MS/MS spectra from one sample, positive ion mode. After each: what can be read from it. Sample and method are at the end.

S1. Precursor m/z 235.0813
> 101.0238;14 = C4H5O3+
> 119.0342;18 = C4H7O4+
> 143.0341;100 = C6H7O4+
> 157.0762;5
> 199.0982;5
> 203.1182;4
Interpretation: Likely formula C9H14O7 ([M+H]+, ion C9H15O7+). Class: Carboxylic acids and derivatives. Retention time: 3.7 min.
Structure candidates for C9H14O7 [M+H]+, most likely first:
- Trimethyl citrate, COC(=O)CC(O)(CC(=O)OC)C(=O)OC, p=30%
- 3-ethoxycarbonyl-3-hydroxy-5-methoxy-5-oxopentanoic acid, CCOC(=O)C(O)(CC(=O)O)CC(=O)OC, p=5%
- other, p=65%

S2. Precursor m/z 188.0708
> 84.0451;2 = C4H6NO+
> 97.0290;1 = C5H5O2+
> 107.0860;1
> 111.0443;1 = C6H7O2+
> 115.0546;3 = C9H7+
> 125.0962;1
> 128.0709;2
> 128.1436;2
> 142.0655;3 = C10H8N+
> 153.0912;4
> 157.0497;2
> 160.0760;2 = C10H10NO+
> 170.0602;26 = C11H8NO+
> 188.0707;100 = C11H10NO2+ precursor
Interpretation: The ion is C11H10NO2+. Retention time: 3.3 min.

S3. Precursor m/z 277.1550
> 94.0657;2 = C6H8N+
> 108.0812;1 = C7H10N+
> 110.0604;2 = C6H8NO+
> 162.0913;2 = C10H12NO+
> 188.1074;3 = C12H14NO+
> 205.0978;1 = C11H13N2O2+
> 205.1335;2 = C12H17N2O+
> 217.0991;3
> 217.1342;6 = C13H17N2O+
> 231.1155;2
> 232.1340;1 = C14H18NO2+
> 233.1289;10 = C13H17N2O2+
> 245.0930;2
> 245.1287;23 = C14H17N2O2+
> 259.1080;3
> 259.1450;7 = C15H19N2O2+
> 260.1296;2 = C15H18NO3+
> 277.1560;100 = C15H21N2O3+ precursor
Interpretation: The ion is C15H21N2O3+. Retention time: 3.6 min.

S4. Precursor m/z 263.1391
> 93.0705;2 = C7H9+
> 104.0534;2
> 107.0862;3 = C8H11+
> 116.0709;3 = C5H10NO2+
> 120.0811;4 = C8H10N+
> 127.0394;2 = C6H7O3+
> 135.0806;4 = C9H11O+
> 147.0475;2
> 164.0741;8
> 202.1233;2 = C13H16NO+
> 203.1193;6 = C12H15N2O+
> 215.1096;2
> 218.1179;3 = C13H16NO2+
> 221.1294;2 = C12H17N2O2+
> 231.1131;15 = C13H15N2O2+
> 245.1293;10 = C14H17N2O2+
> 246.1125;4 = C14H16NO3+
> 263.1398;100 = C14H19N2O3+ precursor
Interpretation: The ion is C14H19N2O3+. Retention time: 3.4 min.

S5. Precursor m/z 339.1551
> 84.0450;33 = C4H6NO+
> 91.0549;5 = C7H7+
> 119.0495;17 = C8H7O+
> 136.0759;94 = C8H10NO+
> 137.0599;55 = C8H9O2+
> 144.0657;14 = C6H10NO3+
> 147.0442;19 = C9H7O2+
> 179.0704;100 = C10H11O3+
> 196.0970;78 = C10H14NO3+
> 202.0864;7 = C12H12NO2+
> 262.1074;7
> 321.1428;5
> 322.1309;13
> 339.1541;14 = C16H23N2O6+ precursor
Interpretation: The ion is C16H23N2O6+. Class: Carboxylic acids and derivatives. Retention time: 3.4 min.

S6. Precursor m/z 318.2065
> 84.0451;10 = C4H6NO+
> 95.0497;1 = C6H7O+
> 116.0710;12 = C5H10NO2+
> 121.0652;1 = C8H9O+
> 124.0762;1 = C7H10NO+
> 125.0597;1 = C7H9O2+
> 244.1319;1
> 265.1079;1
> 265.1437;1
> 273.1257;1
> 283.1164;1
> 286.1471;1
> 300.1307;2
> 300.1617;2
> 300.1966;2 = C19H26NO2+
> 301.1216;1
> 301.1564;1
> 318.2072;100 = C19H28NO3+ precursor
Interpretation: The ion is C19H28NO3+. Retention time: 3.5 min.

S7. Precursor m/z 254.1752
> 81.0704;2 = C6H9+
> 95.0859;2 = C7H11+
> 96.0814;2 = C6H10N+
> 114.0917;3 = C6H12NO+
> 128.1076;2 = C7H14NO+
> 143.0341;4
> 145.0388;5
> 150.0915;2 = C9H12NO+
> 152.1074;3 = C9H14NO+
> 194.1170;2
> 194.1541;20 = C12H20NO+
> 218.1541;15 = C14H20NO+
> 222.1117;2
> 222.1485;2
> 236.1279;6
> 236.1648;16 = C14H22NO2+
> 237.1279;3
> 254.1753;100 = C14H24NO3+ precursor
Interpretation: The ion is C14H24NO3+. Retention time: 3.5 min.

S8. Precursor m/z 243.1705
> 86.0971;22 = C5H12N+
> 130.0865;100 = C6H12NO2+
> 243.1713;11 = C12H23N2O3+ precursor
Interpretation: Likely formula C12H22N2O3 ([M+H]+, ion C12H23N2O3+). Class: Carboxylic acids and derivatives. Retention time: 3.7 min.

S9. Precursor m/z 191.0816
> 113.0601;3 = C6H9O2+
> 147.0554;76 = C8H7N2O+
> 173.0712;22 = C10H9N2O+
> 173.1074;9
> 191.0818;100 = C10H11N2O2+ precursor
Interpretation: The ion is C10H11N2O2+. Retention time: 3.6 min.

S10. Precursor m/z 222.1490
> 79.0549;3 = C6H7+
> 80.0502;2 = C5H6N+
> 99.0446;6 = C5H7O2+
> 106.0655;4 = C7H8N+
> 107.0860;3 = C8H11+
> 108.0812;11 = C7H10N+
> 122.0967;6 = C8H12N+
> 124.1123;3 = C8H14N+
> 150.0915;22 = C9H12NO+
> 162.1279;3 = C11H16N+
> 176.1070;3 = C11H14NO+
> 179.1066;5 = C11H15O2+
> 190.1228;7 = C12H16NO+
> 194.1540;5 = C12H20NO+
> 204.1019;5
> 204.1385;9 = C13H18NO+
> 205.1218;2
> 222.1490;100 = C13H20NO2+ precursor
Interpretation: The ion is C13H20NO2+. Retention time: 3.5 min.

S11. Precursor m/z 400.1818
> 83.0498;19 = C5H7O+
> 85.0291;17 = C4H5O2+
> 87.0447;9 = C4H7O2+
> 99.0446;47 = C5H7O2+
> 101.0603;7 = C5H9O2+
> 111.0445;57 = C6H7O2+
> 113.0238;8 = C5H5O3+
> 127.0393;100 = C6H7O3+
> 129.0549;12 = C6H9O3+
> 131.0705;6 = C6H11O3+
> 145.0497;10 = C6H9O4+
> 155.0340;85 = C7H7O4+
> 169.0495;9 = C8H9O4+
> 173.0446;15 = C7H9O5+
> 187.0603;63 = C8H11O5+
> 205.0703;7
> 223.0603;12
> 241.0707;10
Interpretation: Likely formula C15H26O11 ([M+NH4]+, ion C15H30NO11+). Retention time: 3.4 min.

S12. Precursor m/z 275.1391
> 88.0763;9 = C4H10NO+
> 98.0606;5 = C5H8NO+
> 121.1017;4 = C9H13+
> 135.0807;7 = C9H11O+
> 136.0758;9 = C8H10NO+
> 136.1117;6 = C9H14N+
> 140.1069;8 = C8H14NO+
> 183.1128;4 = C9H15N2O2+
> 197.1288;8
> 215.1184;23 = C13H15N2O+
> 216.1386;10 = C14H18NO+
> 229.1340;8 = C14H17N2O+
> 230.1196;5
> 243.1130;90 = C14H15N2O2+
> 257.1277;19
> 257.1512;5
> 258.1500;7
> 275.1398;100 = C15H19N2O3+ precursor
Interpretation: The ion is C15H19N2O3+. Retention time: 3.5 min.

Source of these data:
Source given for the study: environmental samples
Acquired on: Q Exactive
This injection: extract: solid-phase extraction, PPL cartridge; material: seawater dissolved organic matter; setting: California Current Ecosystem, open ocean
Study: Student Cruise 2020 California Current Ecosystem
